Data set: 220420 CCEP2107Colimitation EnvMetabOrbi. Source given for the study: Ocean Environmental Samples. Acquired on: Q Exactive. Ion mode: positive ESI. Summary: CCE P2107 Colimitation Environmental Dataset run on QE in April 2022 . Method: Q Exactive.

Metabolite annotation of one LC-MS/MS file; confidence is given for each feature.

Spectrum(spectrum="F1", prec_mz=327.1992, z="1+", rt_s=296, MZ=[97.011, 111.026, 113.042, 131.086, 141.037, 145.101, 171.048, 173.063, 235.152, 241.126, 249.168, 277.162, 309.189, 327.200], relInt=[31.57, 31.84, 18.55, 20.12, 59.03, 26.49, 20.61, 23.50, 19.93, 19.03, 19.25, 21.23, 35.57, 100.00], assignment=["C5H5S+", "C6H7S+", "C6H9S+", "C10H11+", "C7H9OS+", "C11H13+", "C8H11O2S+", "C8H13O2S+", "C15H23S+ (C3H8O3 lost)", "C13H21O2S+ (C5H10O lost)", "C16H25S+ (C2H6O3 lost)", "C17H25OS+ (CH6O2 lost)", "C18H29O2S+ (H2O lost)", "precursor"])
Assignment: Ion formula C18H31O3S+; adduct and structure open.

Spectrum(spectrum="F2", prec_mz=314.1601, z="1+", rt_s=307, MZ=[147.117, 187.112, 191.107, 205.123, 215.107, 219.102, 233.118, 237.076, 237.112, 251.128, 261.113, 265.108, 279.123, 297.134], relInt=[22.35, 16.70, 19.53, 21.62, 24.07, 28.27, 40.11, 22.85, 15.65, 39.09, 73.00, 17.90, 100.00, 96.83], assignment=["C11H15+", "C13H15O+", "C12H15O2+", "C13H17O2+", "C14H15O2+ (CH9NO4 lost)", "C13H15O3+ (C2H9NO3 lost)", "C14H17O3+ (CH7NO3 lost)", "C12H13O5+ (C3H11NO lost)", "C13H17O4+ (C2H7NO2 lost)", "C14H19O4+ (CH5NO2 lost)", "C15H17O4+ (2 H2O + NH3 lost)", "C14H17O5+ (CH7NO lost)", "C15H19O5+ (H2O + NH3 lost)", "C15H21O6+ (NH3 lost)"])
Assignment: Ion C15H24NO6+, likely [M+NH4]+ of C15H20O6; structure open.

Spectrum(spectrum="F3", prec_mz=388.1968, z="1+", rt_s=309, MZ=[275.128, 289.144, 293.103, 293.139, 307.118, 307.155, 311.113, 321.098, 321.134, 325.129, 335.150, 339.108, 353.123, 353.161], relInt=[46.43, 46.85, 65.01, 43.54, 57.79, 61.40, 42.63, 45.59, 42.48, 60.14, 86.25, 45.25, 80.55, 100.00], assignment=["C16H19O4+", "C17H21O4+ (CH9NO4 lost)", "C15H17O6+ (C3H13NO2 lost)", "C16H21O5+ (C2H9NO3 lost)", "C16H19O6+ (C2H11NO2 lost)", "C17H23O5+ (CH7NO3 lost)", "C15H19O7+ (C3H11NO lost)", "", "C17H21O6+ (CH9NO2 lost)", "C16H21O7+ (C2H9NO lost)", "C18H23O6+ (2 H2O + NH3 lost)", "", "", "C18H25O7+ (H2O + NH3 lost)"])
Assignment: Ion C18H30NO8+, likely [M+NH4]+ of C18H26O8; structure open.

Spectrum(spectrum="F4", prec_mz=500.2130, z="1+", rt_s=333, MZ=[95.049, 114.091, 210.149, 327.123, 341.138, 369.131, 373.128, 387.144, 401.158, 405.157, 419.174, 433.150, 447.158, 465.176], relInt=[49.54, 83.89, 76.81, 55.71, 52.49, 50.05, 48.51, 73.93, 56.59, 56.93, 69.48, 69.34, 65.14, 100.00], assignment=["C6H7O+", "", "C12H20NO2+", "", "C20H21O5+", "", "C20H21O7+", "C21H23O7+", "", "", "", "C22H25O9+ (CH9NO2 lost)", "", "C23H29O10+ (H2O + NH3 lost)"])
Assignment: Ion formula C23H34NO11+; adduct and structure open.

Spectrum(spectrum="F5", prec_mz=514.2288, z="1+", rt_s=337, MZ=[95.049, 109.065, 327.122, 341.139, 355.154, 401.164, 419.180, 429.157, 433.140, 443.167, 447.176, 461.182, 479.152, 479.200], relInt=[52.00, 49.61, 45.65, 48.88, 48.95, 68.55, 48.14, 55.57, 52.59, 56.84, 48.61, 100.00, 59.38, 71.39], assignment=["C6H7O+", "C7H9O+", "", "", "C21H23O5+", "", "C18H29NO10+•", "", "", "", "", "C24H29O9+ (2 H2O + NH3 lost)", "", ""])
Assignment: Ion formula C24H36NO11+; adduct and structure open.
